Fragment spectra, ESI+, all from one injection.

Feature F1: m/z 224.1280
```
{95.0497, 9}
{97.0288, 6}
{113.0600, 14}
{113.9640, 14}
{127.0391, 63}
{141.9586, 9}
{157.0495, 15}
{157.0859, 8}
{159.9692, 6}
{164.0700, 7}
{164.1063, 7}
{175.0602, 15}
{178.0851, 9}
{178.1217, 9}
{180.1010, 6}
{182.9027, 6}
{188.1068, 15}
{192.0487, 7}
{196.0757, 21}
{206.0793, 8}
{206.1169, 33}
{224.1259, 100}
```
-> Composition C12H18NO3+; not identified further. Estimated probability 0.95. Elutes at 1.7 min.

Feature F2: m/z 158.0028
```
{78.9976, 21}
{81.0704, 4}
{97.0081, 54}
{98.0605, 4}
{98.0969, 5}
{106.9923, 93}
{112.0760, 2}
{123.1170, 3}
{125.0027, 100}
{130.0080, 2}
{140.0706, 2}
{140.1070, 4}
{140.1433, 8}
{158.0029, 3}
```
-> Unknown. Elutes at 1.8 min.

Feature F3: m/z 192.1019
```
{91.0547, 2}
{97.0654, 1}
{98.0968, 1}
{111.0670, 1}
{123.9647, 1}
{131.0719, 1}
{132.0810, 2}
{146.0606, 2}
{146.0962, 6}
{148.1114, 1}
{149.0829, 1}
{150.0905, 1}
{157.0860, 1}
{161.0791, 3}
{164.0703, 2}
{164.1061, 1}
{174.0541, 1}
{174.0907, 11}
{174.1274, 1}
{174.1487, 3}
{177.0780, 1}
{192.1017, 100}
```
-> Composition C11H14NO2+; not identified further. Estimated probability 0.96. Elutes at 1.8 min.

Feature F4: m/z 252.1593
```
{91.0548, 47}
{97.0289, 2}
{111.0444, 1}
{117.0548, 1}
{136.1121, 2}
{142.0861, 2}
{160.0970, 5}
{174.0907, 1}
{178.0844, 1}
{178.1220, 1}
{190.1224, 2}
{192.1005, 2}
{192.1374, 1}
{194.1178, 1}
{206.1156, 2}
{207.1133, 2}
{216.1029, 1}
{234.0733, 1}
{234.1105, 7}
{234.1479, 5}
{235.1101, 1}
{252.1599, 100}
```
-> Composition C14H22NO3+; not identified further. Estimated probability 1.00. Elutes at 2.0 min.

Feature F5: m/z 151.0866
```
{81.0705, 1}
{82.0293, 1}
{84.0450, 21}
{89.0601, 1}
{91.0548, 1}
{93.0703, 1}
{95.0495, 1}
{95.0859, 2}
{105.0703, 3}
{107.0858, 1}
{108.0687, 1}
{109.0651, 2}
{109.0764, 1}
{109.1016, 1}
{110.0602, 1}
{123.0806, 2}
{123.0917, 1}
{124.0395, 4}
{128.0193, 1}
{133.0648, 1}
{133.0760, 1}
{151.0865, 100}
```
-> Composition C8H11N2O+; not identified further. Estimated probability 0.99. Elutes at 2.1 min.

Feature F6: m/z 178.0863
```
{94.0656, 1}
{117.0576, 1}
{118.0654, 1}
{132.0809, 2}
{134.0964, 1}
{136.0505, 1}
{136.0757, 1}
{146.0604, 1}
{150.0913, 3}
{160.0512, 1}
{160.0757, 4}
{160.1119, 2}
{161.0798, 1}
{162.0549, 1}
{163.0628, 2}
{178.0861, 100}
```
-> Composition C10H12NO2+; not identified further. Estimated probability 1.00. Elutes at 2.1 min.

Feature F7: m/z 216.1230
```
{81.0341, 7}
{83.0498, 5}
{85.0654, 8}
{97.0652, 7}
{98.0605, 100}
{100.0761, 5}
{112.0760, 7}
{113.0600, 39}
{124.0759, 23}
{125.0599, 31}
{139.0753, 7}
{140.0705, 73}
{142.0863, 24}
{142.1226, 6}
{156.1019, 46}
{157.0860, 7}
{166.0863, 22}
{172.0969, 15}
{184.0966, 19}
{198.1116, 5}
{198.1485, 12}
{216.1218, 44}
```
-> Composition C10H18NO4+; not identified further. Estimated probability 1.00. Elutes at 2.2 min.

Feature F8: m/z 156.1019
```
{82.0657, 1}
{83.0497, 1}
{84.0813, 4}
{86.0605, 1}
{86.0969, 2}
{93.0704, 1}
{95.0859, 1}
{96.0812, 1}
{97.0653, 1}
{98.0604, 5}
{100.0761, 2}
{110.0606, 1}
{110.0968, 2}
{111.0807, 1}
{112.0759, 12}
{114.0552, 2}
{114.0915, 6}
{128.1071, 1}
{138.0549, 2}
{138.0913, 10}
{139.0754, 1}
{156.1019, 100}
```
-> Composition C8H14NO2+; not identified further. Estimated probability 0.99. Elutes at 2.3 min.

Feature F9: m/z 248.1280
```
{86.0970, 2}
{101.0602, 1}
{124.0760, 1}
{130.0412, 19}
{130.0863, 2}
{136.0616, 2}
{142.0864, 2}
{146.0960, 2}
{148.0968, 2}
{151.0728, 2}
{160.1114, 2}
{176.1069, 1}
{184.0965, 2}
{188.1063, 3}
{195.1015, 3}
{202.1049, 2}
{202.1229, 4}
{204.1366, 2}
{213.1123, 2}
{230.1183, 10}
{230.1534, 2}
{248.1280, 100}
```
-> Composition C14H18NO3+; not identified further. Estimated probability 0.98. Elutes at 2.5 min.

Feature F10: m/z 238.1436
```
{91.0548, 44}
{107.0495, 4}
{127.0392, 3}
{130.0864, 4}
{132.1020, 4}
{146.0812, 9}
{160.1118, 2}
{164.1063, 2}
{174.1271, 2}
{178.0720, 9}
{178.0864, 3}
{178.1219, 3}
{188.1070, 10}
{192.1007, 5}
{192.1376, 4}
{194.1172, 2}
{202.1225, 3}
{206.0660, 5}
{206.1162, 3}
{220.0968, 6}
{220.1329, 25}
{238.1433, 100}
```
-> C13H20NO3+; most likely C13H19NO3 as [M+H]+. No structure assigned. Estimated probability 0.97. Elutes at 2.5 min.

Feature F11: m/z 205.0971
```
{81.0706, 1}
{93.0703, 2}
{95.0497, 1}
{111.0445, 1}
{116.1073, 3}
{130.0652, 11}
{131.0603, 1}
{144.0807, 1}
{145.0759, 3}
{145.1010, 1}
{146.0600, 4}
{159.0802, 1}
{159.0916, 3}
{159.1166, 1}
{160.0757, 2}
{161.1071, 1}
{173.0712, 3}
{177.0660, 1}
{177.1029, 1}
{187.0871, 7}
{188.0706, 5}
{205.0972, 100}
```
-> C11H13N2O2+; most likely C11H12N2O2 as [M+H]+. No structure assigned. Estimated probability 0.83. Elutes at 2.5 min.
Chance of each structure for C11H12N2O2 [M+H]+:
- 2-hydroxy-N-(1H-indol-3-ylmethyl)acetamide, O=C(CO)NCc1c[nH]c2ccccc12: 8%
- 2-(1H-indol-3-ylmethylamino)acetic acid, O=C(O)CNCc1c[nH]c2ccccc12: 3%
- not listed: 89%

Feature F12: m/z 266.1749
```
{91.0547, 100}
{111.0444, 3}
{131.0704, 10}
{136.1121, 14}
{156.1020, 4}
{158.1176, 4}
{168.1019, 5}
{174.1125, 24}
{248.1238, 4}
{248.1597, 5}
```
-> Unassigned. Elutes at 2.5 min.

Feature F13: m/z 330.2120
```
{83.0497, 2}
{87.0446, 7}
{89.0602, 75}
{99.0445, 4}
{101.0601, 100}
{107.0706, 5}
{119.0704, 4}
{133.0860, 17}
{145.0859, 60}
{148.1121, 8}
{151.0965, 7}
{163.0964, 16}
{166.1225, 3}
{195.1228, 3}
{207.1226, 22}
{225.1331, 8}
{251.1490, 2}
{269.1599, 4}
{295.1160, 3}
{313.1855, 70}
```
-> C13H32NO8+; most likely C13H28O8 as [M+NH4]+. No structure assigned. Class: Glycerolipids. Estimated probability 0.99. Elutes at 2.6 min.
Chance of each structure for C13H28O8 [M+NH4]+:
- OCCOCCOCCOCC(O)COCCOCCO (in silico): 7%
- OCCOCCOCCOCCOCC(O)COCCO (in silico): 4%
- pentaerythritol ethoxylate (3/4 EO/OH), OCCOCC(COCCO)(COCCO)COCCO: 3%
- not listed: 86%

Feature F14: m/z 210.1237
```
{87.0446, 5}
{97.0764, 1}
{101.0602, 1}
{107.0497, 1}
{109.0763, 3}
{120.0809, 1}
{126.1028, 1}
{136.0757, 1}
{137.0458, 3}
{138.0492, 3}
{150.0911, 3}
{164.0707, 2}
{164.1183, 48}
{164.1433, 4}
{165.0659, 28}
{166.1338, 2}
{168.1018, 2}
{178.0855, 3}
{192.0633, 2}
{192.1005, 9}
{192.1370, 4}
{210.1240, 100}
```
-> C10H16N3O2+; most likely C10H15N3O2 as [M+H]+. No structure assigned. Class: Carboxylic acids and derivatives. Estimated probability 0.97. Elutes at 2.6 min.

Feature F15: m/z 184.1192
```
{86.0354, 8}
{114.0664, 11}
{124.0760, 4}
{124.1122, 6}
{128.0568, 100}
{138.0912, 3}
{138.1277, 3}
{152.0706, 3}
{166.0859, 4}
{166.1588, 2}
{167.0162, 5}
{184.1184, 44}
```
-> C7H14N5O+; most likely C7H13N5O as [M+H]+. No structure assigned. Class: Triazines. Estimated probability 0.95. Elutes at 2.6 min.
Chance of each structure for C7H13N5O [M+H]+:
- Terbutylazine-desethyl-2-hydroxy, CC(C)(C)Nc1nc(N)nc(O)n1: 29%
- not listed: 71%

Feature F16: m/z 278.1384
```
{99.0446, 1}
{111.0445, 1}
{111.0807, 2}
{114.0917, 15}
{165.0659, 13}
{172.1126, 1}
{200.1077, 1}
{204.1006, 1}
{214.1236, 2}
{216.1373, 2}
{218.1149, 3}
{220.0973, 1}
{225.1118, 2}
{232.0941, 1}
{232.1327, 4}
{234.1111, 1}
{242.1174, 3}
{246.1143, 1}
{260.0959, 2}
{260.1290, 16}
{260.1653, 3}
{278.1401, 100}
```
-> Composition C15H20NO4+; not identified further. Estimated probability 0.98. Elutes at 2.6 min.

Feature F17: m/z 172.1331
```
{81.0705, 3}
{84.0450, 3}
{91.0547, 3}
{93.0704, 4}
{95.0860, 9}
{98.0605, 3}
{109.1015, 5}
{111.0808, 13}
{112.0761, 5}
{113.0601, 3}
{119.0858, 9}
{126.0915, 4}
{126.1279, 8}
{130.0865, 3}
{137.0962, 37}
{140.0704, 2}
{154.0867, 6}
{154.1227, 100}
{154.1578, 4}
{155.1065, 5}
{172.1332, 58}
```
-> Formula C9H17NO2, ion [M+H]+. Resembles gabapentin (NCC1(CC(=O)O)CCCCC1) but not peak for peak; possibly an isomer. (Carboxylic acids and derivatives). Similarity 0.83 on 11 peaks. Elutes at 2.9 min.

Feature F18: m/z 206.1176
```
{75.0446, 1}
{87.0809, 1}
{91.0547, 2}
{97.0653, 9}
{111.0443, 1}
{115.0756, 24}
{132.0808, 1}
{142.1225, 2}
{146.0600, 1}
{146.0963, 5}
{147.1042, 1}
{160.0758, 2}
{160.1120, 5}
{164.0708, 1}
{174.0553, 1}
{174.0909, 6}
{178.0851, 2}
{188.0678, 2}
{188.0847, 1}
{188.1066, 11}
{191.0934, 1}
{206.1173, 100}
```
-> Composition C12H16NO2+; not identified further. Estimated probability 0.97. Elutes at 2.9 min.

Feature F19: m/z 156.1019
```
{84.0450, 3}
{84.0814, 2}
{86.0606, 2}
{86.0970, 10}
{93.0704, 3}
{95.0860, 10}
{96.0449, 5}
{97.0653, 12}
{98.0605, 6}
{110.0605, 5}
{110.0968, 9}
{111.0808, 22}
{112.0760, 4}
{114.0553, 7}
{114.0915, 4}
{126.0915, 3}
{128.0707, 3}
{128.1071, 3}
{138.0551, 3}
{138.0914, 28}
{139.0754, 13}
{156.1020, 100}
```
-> Composition C8H14NO2+; not identified further. Estimated probability 1.00. Elutes at 2.9 min.

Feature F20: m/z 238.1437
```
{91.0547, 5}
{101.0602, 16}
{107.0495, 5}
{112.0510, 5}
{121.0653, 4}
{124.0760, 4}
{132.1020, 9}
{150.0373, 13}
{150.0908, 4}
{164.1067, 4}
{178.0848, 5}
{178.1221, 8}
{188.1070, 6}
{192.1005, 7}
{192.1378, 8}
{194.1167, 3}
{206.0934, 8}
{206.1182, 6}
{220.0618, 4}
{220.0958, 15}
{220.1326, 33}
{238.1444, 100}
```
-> C13H20NO3+; most likely C13H19NO3 as [M+H]+. No structure assigned. Estimated probability 0.92. Elutes at 2.9 min.

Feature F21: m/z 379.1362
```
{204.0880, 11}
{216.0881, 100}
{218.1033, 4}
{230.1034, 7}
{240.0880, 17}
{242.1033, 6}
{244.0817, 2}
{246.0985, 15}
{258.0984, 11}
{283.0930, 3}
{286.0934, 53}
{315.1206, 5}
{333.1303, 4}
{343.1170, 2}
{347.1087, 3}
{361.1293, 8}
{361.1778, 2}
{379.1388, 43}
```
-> C15H19N6O6+; most likely C15H18N6O6 as [M+H]+. No structure assigned. Estimated probability 0.91. Elutes at 2.9 min.
Chance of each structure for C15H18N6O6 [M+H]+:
- COC(=O)NC(C(=O)O)C(O)Cc1c(C)nc2n(C)c3nc[nH]c3c(=O)n12 (in silico): 22%
- not listed: 78%

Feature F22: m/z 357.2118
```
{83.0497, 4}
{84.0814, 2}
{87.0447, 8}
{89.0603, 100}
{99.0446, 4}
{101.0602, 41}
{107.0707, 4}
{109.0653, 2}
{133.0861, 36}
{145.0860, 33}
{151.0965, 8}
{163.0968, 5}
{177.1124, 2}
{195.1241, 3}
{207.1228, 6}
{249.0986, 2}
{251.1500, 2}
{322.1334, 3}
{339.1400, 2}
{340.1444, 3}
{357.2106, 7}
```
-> C15H33O9+; most likely C15H32O9 as [M+H]+. No structure assigned. Class: Glycerolipids. Estimated probability 0.97. Elutes at 3.0 min.
Chance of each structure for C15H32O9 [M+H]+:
- 1,3-bis[2-[2-(2-hydroxyethoxy)ethoxy]ethoxy]propan-2-ol, OCCOCCOCCOCC(O)COCCOCCOCCO: 10%
- OCCOCCOCCOCCOCC(O)COCCOCCO (in silico): 7%
- not listed: 83%

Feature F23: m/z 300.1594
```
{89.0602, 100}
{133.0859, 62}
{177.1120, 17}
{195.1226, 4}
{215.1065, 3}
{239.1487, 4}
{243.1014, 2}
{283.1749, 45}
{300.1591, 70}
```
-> Composition C18H22NO3+; not identified further. Estimated probability 0.94. Elutes at 3.0 min.

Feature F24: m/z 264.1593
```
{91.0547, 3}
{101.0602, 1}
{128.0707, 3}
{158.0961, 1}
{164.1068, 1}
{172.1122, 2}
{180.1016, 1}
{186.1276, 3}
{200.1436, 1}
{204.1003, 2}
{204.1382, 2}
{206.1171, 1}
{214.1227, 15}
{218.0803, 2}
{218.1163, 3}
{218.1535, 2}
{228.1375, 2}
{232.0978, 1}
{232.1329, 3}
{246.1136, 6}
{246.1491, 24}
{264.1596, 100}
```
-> C15H22NO3+; most likely C15H21NO3 as [M+H]+. No structure assigned. Estimated probability 0.90. Elutes at 3.0 min.

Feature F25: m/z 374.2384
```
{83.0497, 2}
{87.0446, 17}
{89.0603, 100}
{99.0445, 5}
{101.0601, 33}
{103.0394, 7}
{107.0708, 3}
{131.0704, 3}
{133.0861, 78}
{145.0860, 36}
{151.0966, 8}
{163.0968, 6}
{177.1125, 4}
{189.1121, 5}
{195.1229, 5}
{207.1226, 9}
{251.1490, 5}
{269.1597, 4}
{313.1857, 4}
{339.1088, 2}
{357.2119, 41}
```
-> C15H36NO9+; most likely C15H32O9 as [M+NH4]+. No structure assigned. Class: Glycerolipids. Estimated probability 0.99. Elutes at 3.1 min.

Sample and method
Source given for the study: environmental samples
MS platform: Q Exactive
Preparation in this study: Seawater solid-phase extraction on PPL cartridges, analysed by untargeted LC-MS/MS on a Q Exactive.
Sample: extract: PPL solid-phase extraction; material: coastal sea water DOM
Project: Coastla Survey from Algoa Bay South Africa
